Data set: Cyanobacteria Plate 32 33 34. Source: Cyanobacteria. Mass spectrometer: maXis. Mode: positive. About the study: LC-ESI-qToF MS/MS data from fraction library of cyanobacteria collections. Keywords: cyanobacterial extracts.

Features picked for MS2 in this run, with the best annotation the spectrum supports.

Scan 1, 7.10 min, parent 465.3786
133.0860 30
177.1128 21
178.1165 3
195.1225 6 C8H19O5+
221.1380 4
239.1501 8 C10H23O6+
239.1814 2
265.1670 2
283.1758 100 C12H27O7+
284.1770 10
285.1815 4
462.8214 3
Best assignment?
Ion C25H53O7+, likely [M+H]+ of C25H52O7; structure open. Likely class: Organooxygen compounds.
Possible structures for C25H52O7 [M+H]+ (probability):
8% CCCCCCCCCCCCCOCCOCCOCCOCCOCCOCCO
4% CCCCCCCCC(CCCC)OCCOCCOCCOCCOCCOCCO
4% CCCCCCCC(CCCCC)OCCOCCOCCOCCOCCOCCO
3% CCCCCCCCCCCC(C)OCCOCCOCCOCCOCCOCCO (in silico)
81% none of these

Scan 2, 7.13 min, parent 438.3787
133.0861 10
151.0965 3
177.1115 8
195.1225 5 C8H19O5+
239.1500 100 C10H23O6+
240.1524 13
241.1527 3
421.3515 4
438.3754 2 precursor
What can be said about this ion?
Ion C23H52NO6+, likely [M+NH4]+ of C23H48O6; structure open. Likely class: Organooxygen compounds.
Possible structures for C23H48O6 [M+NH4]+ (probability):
16% 2-[2-[2-[2-(2-tridecoxyethoxy)ethoxy]ethoxy]ethoxy]ethanol, CCCCCCCCCCCCCOCCOCCOCCOCCOCCO
12% CCCCCCCCCCCC(C)OCCOCCOCCOCCOCCO (in silico)
72% none of these

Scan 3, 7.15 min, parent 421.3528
133.0864 22
151.0966 7 C6H15O4+
177.1130 13
178.1168 3
195.1228 6 C8H19O5+
196.1284 2
221.1369 3
239.1498 100 C10H23O6+
240.1539 9
Best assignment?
Ion C23H49O6+, likely [M+H]+ of C23H48O6; structure open. Likely class: Organooxygen compounds.
Possible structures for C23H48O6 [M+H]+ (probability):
46% 2-[2-[2-[2-(2-tridecoxyethoxy)ethoxy]ethoxy]ethoxy]ethanol, CCCCCCCCCCCCCOCCOCCOCCOCCOCCO
4% CC(C)CC(C)CC(C)CC(C)COCCOCCOCCOCCOCCO
3% CC(C)CC(C)CCCC(C)CCOCCOCCOCCOCCOCCO
47% none of these

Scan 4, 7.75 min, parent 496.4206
133.0858 11
177.1123 9
239.1474 2
283.1758 100 C12H27O7+
284.1789 15
479.3916 5 C26H55O7+ (loss of NH3)
480.3980 2
496.4191 12 precursor
What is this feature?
Ion C26H58NO7+, likely [M+NH4]+ of C26H54O7; structure open.
Possible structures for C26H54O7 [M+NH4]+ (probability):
28% 3,6,9,12,15,18-Hexaoxadotriacontan-1-ol, CCCCCCCCCCCCCCOCCOCCOCCOCCOCCOCCO
5% CCCCCCCCCCCCC(C)OCCOCCOCCOCCOCCOCCO (in silico)
67% none of these

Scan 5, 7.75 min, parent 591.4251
109.1020 3
142.0858 2
147.1172 2
157.0996 2
159.1148 3
211.1492 2
213.1669 2
243.1723 2
393.3516 2
411.3620 100 C29H47O+
412.3656 34
413.3694 6
415.3556 2
429.3714 8 C29H49O2+
430.3781 2
535.2336 3
589.4283 43
589.5213 3
591.4227 9 precursor
Best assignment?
Ion C35H59O7+, likely [M+H]+ of C35H58O7; structure open.
Possible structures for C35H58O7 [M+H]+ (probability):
47% CCC(CCC(C)C1CCC2C3C(=O)C=C4CC(OC5OC(CO)C(O)C(O)C5O)CCC4(C)C3CCC12C)C(C)C
53% none of these

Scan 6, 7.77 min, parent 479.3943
133.0863 29
177.1114 14
178.1205 3
195.1210 4
203.1567 3
221.1398 3
239.1493 5 C10H23O6+
265.1635 3
283.1752 100 C12H27O7+
284.1776 10
285.1791 4
337.1888 3
373.1666 2
383.3346 3
Best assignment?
Ion C26H55O7+, likely [M+H]+ of C26H54O7; structure open.
Possible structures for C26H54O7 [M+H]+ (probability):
12% CCCCCCCCCCCCC(C)OCCOCCOCCOCCOCCOCCO (in silico)
12% 3,6,9,12,15,18-Hexaoxadotriacontan-1-ol, CCCCCCCCCCCCCCOCCOCCOCCOCCOCCOCCO
76% none of these

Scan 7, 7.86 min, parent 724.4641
105.0339 14 C7H5O+
106.0397 4
121.0627 6
147.0781 4
149.0599 100 C9H9O2+
150.0632 16
163.1106 5 C11H15O+
165.0907 3
193.0862 6 C11H13O3+
233.1883 6 C16H25O+
277.2178 11 C18H29O2+
279.2271 4
321.2384 3
358.2462 4
607.2526 3
707.4349 4 C39H63O11+ (loss of NH3)
721.4174 3
724.4644 89 precursor
Best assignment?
Ion C39H66NO11+, likely [M+NH4]+ of C39H62O11; structure open. Likely class: Benzene and substituted derivatives.
Possible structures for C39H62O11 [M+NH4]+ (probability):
43% CCCCCCCCc1ccc(OCCOCCOCCOCCOCCOCCOCCOCCOCCOC(=O)c2ccccc2)cc1
8% CC(C)(C)CC(C)(C)c1ccc(OCCOCCOCCOCCOCCOCCOCCOCCOCCOC(=O)c2ccccc2)cc1 (in silico)
49% none of these

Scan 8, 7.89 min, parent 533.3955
123.0460 9
136.0752 41 C8H10NO+
160.0876 5
165.0541 11 C9H9O3+
182.0800 30 C9H12NO3+
183.0818 5
209.1205 5
284.1688 5
324.3256 53 C21H42NO+
325.3294 17
352.3226 100 C22H42NO2+
353.3240 36
374.3069 7 C24H40NO2+
402.2942 5
453.3397 14
509.2648 7
517.3038 5
531.3838 6
533.4022 8
Annotation?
Ion C31H53N2O5+, likely [M+H]+ of C31H52N2O5; structure open. Likely class: Carboxylic acids and derivatives.
Possible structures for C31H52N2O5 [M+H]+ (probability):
16% CCCCCCCCCCCCCCCC(=O)NC(C(=O)NC(Cc1ccc(O)cc1)C(=O)O)C(C)CC (in silico)
84% none of these

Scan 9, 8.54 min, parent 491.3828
140.0694 4
154.0840 8 C6H13NNaO2+
378.2982 8
466.2243 4
489.3089 5
491.3828 100 precursor
Best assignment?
Ion C27H52N2NaO4+, likely [M+Na]+ of C27H52N2O4; structure open. Likely class: Carboxylic acids and derivatives. This ion alone may not settle the call.

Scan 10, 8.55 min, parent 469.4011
132.1046 3
185.1633 5
202.1216 6 C13H16NO+
231.1673 3
310.3093 45 C20H40NO+
311.3112 12
312.3164 4
324.3253 27 C21H42NO+
325.3283 14
338.3067 100 C21H40NO2+
339.3093 26
340.3144 5
352.3197 23 C22H42NO2+
353.3296 10
392.3096 7
Annotation?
Ion C27H53N2O4+, likely [M+H]+ of C27H52N2O4; structure open. Likely class: Carboxylic acids and derivatives.

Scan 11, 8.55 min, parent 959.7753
154.0825 7 C3H12N3O4+
203.1509 4
378.3028 5
378.3571 3
392.3137 5
491.3846 100
491.4716 8
492.3867 38
493.3853 7
593.2760 80
594.2778 31
595.2767 5
631.2615 3
959.7726 4 precursor
Which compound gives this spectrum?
Ion C54H104N4NaO8+, likely [2M+Na]+ of C27H52N2O4; structure open. Likely class: Carboxylic acids and derivatives. This ion alone may not settle the call.

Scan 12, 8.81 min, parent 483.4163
105.0697 5 C8H9+
119.0857 3
132.0995 6
203.1530 2
239.2323 2
245.1839 4
254.0966 3
256.2670 2
324.3273 56 C21H42NO+
325.3284 20
352.3222 100 C22H42NO2+
353.3239 22
354.3280 3
355.3230 2
480.3138 2
480.3875 2
480.8221 4
481.3483 5
481.4226 4
481.8081 4
481.8422 2
483.4150 3 precursor
Identity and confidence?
Ion C28H55N2O4+, likely [M+H]+ of C28H54N2O4; structure open. Likely class: Carboxylic acids and derivatives.

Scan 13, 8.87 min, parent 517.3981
105.0694 7 C8H9+
120.0808 9 C8H10N+
166.0853 23 C9H12NO2+
167.0907 4
203.1547 4 C13H19N2+
324.3256 54 C21H42NO+
325.3293 15
326.3300 4
352.3197 100 C22H42NO2+
353.3191 17 C26H41+
354.3324 5
434.2423 8
437.3895 6 C30H49N2+ (loss of CH4O4)
448.2152 5
461.2310 5
477.2245 5
493.2607 7
515.4017 5
515.8184 5
Identity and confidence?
Ion C31H53N2O4+, likely [M+H]+ of C31H52N2O4; structure open. Likely class: Carboxylic acids and derivatives.
Possible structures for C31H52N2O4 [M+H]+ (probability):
7% CCCCCCCCCCCCCCCC(=O)NC(C(=O)NC(Cc1ccccc1)C(=O)O)C(C)CC (in silico)
3% CCCCCCCCCCCCCCCC(=O)NC(CC(C)C)C(=O)NC(Cc1ccccc1)C(=O)O (in silico)
90% none of these

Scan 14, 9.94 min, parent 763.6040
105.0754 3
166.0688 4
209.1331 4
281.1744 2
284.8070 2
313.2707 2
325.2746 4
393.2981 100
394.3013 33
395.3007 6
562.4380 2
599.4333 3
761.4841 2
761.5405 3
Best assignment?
The ion is C44H84NaO8+. Likely class: Fatty Acyls.

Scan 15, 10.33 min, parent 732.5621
97.1003 6 C7H13+
109.1038 4
198.1841 9 C12H24NO+
254.0982 4
254.2433 6
254.2820 12
266.2848 60 C18H36N+
267.2924 8
272.2598 19 C16H34NO2+
273.2617 4
284.2957 35 C18H38NO+
285.2978 17
302.3094 5
365.1265 4
520.5135 8
521.5126 5
538.5209 89 C34H68NO3+
539.5206 22 C38H67O+
540.5232 8
556.5306 100 C34H70NO4+
557.5352 36
558.5319 12
559.5283 5 C34H71O5+
570.4687 5 C33H64NO6+
714.5505 8 C40H76NO9+ (loss of H2O)
715.5429 5
732.5646 24 precursor
What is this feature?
Ion C40H78NO10+, likely [M+H]+ of C40H77NO10; structure open. Likely class: Sphingolipids.
Possible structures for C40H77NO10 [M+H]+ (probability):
22% CCCCCCCCCCCCCCCC(O)C(COC1OC(C(=O)O)C(O)C(O)C1O)NC(=O)C(O)CCCCCCCCCCCCCC (in silico)
78% none of these
